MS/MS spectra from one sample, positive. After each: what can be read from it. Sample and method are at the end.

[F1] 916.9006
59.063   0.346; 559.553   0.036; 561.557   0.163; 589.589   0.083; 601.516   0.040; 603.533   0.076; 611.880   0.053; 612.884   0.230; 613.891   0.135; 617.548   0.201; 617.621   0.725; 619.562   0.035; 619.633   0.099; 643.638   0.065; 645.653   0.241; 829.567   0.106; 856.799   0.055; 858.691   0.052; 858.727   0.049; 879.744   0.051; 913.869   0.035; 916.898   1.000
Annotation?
Unknown. RT = 727 s

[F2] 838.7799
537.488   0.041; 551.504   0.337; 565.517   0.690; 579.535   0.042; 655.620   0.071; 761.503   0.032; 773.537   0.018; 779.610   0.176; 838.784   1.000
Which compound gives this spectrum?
C52H100O6, seen as [M+NH4]+: TG 49:0. Only the total of carbons and double bonds is known. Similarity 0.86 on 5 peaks. RT = 722 s.
Peak assignments: 537.488 = C34H65O4+; 551.504 = C35H67O4+; 565.517 = C36H69O4+; 838.784 = precursor

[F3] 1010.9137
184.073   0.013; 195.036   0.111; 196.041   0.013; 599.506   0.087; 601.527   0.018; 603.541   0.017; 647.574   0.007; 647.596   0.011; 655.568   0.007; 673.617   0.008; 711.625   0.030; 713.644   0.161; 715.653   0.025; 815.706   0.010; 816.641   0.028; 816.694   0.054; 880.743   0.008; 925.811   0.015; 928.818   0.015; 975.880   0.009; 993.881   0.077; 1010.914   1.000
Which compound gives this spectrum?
triacylglycerol; TG 62:5; C65H116O6; [M+NH4]+. Only the total of carbons and double bonds is known. RT = 674 s.
Peak assignments: 599.506 = C39H67O4+; 647.596 = C42H79O4+; 655.568 = C43H75O4+; 673.617 = C44H81O4+; 711.625 = C47H83O4+; 713.644 = C47H85O4+; 975.880 = C65H115O5+; 993.881 = C65H117O6+; 1010.914 = precursor

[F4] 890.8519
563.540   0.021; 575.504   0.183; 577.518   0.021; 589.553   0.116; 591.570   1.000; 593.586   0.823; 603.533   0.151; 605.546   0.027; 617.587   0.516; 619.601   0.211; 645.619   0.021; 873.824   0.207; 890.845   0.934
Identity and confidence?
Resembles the [M+NH4]+ spectrum of TG 56:2 (m/z 932.8641); the precursor differs by -C2H2O. (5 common, 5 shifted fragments) Formula C57H108O5, [M+NH4]+. The link is tentative. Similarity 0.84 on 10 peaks. RT = 679 s.
Peak assignments: 563.540 = C37H71O3+; 577.518 = C37H69O4+; 589.553 = C39H73O3+; 591.570 = C39H75O3+; 593.586 = C39H77O3+; 617.587 = C41H77O3+; 890.845 = precursor

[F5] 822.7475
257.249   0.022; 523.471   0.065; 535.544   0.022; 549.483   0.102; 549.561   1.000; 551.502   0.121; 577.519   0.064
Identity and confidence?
Unassigned. RT = 693 s

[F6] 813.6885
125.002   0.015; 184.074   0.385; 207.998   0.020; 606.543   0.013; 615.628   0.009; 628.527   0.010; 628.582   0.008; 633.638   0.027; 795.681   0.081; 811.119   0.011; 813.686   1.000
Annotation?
Ion C47H94N2O6P+, likely [M+H]+ of C47H93N2O6P; structure open. RT = 688 s.
Peak assignments: 184.074 = C5H15NO4P+; 813.686 = precursor

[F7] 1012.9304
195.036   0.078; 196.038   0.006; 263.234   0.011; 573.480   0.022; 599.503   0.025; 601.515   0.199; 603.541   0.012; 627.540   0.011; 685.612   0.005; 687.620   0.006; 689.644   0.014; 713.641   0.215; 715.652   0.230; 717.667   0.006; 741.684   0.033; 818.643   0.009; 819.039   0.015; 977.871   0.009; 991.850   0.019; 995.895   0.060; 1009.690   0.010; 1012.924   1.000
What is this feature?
Ion formula C65H122NO6+; adduct and structure open. RT = 686 s.
Peak assignments: 599.503 = C39H67O4+; 627.540 = C41H71O4+; 689.644 = C45H85O4+; 713.641 = C47H85O4+; 715.652 = C46H85NO4+•; 995.895 = C65H119O6+; 1012.924 = precursor

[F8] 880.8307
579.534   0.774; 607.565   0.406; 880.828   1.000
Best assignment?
Ion C55H110NO6+, likely [M+NH4]+ of C55H106O6; structure open. RT = 767 s.
Peak assignments: 579.534 = C37H71O4+; 607.565 = C39H75O4+; 880.828 = precursor

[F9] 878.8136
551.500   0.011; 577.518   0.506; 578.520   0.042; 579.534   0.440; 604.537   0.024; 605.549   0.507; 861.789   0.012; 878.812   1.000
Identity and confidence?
[M+NH4]+ of TG 52:1, C55H104O6 (rule-based lipid annotation). Sum composition; the individual chains are not resolved. RT = 725 s.
Peak assignments: 577.518 = C37H69O4+; 579.534 = C37H71O4+; 605.549 = C39H73O4+; 878.812 = precursor

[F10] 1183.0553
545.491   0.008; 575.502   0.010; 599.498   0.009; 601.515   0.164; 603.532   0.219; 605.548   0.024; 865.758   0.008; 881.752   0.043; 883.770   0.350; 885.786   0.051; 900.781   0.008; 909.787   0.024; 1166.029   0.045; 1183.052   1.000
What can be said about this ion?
Ion C75H140NO8+, likely [M+NH4]+ of C75H136O8; structure open. RT = 687 s.
Peak assignments: 881.752 = C56H99NO6+•; 883.770 = C57H103O6+; 885.786 = C57H105O6+; 909.787 = C59H105O6+; 1166.029 = C75H137O8+; 1183.052 = precursor

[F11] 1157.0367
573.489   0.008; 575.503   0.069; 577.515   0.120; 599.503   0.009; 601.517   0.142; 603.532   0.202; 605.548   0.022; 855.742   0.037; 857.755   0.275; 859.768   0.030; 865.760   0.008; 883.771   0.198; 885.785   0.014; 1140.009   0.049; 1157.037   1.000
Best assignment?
Ion C73H138NO8+, likely [M+NH4]+ of C73H134O8; structure open. RT = 687 s.
Chance of each structure for C73H134O8 [M+NH4]+: 6% CCCCCC=CCC=CCCCCCCCC(=O)OC(COC(=O)CCCCCCCC=CCCCCCCCC)COC(=O)CCCCCC(CCCCCCCCCCC)OC(=O)CCCCCCCCCCCCCCC (in silico); 5% CCCCCC=CCC=CCCCCCCCC(=O)OC(COC(=O)CCCCCCCC=CCCCCCCCC)COC(=O)CCCCCCCC(CCCCCCCCC)OC(=O)CCCCCCCCCCCCCCC (in silico); 3% CCCCCC=CCC=CCCCCCCCC(=O)OC(COC(=O)CCCCCCCC=CCCCCCCCC)COC(=O)CCCC(CCCCCCCCCCCCC)OC(=O)CCCCCCCCCCCCCCC (in silico); 86% none of these
Peak assignments: 855.742 = C55H99O6+; 857.755 = C55H101O6+; 859.768 = C54H101NO6+•; 883.771 = C57H103O6+; 885.785 = C57H105O6+; 1140.009 = C73H135O8+; 1157.037 = precursor

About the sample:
Organism: Mus musculus
Method: QTOF positive mode
Material: sciatic nerve
Strain: BTBR
Genotype: wild type
Treatment: high-fat diet (54% kcal lard)
Time: 36 weeks of age
Project: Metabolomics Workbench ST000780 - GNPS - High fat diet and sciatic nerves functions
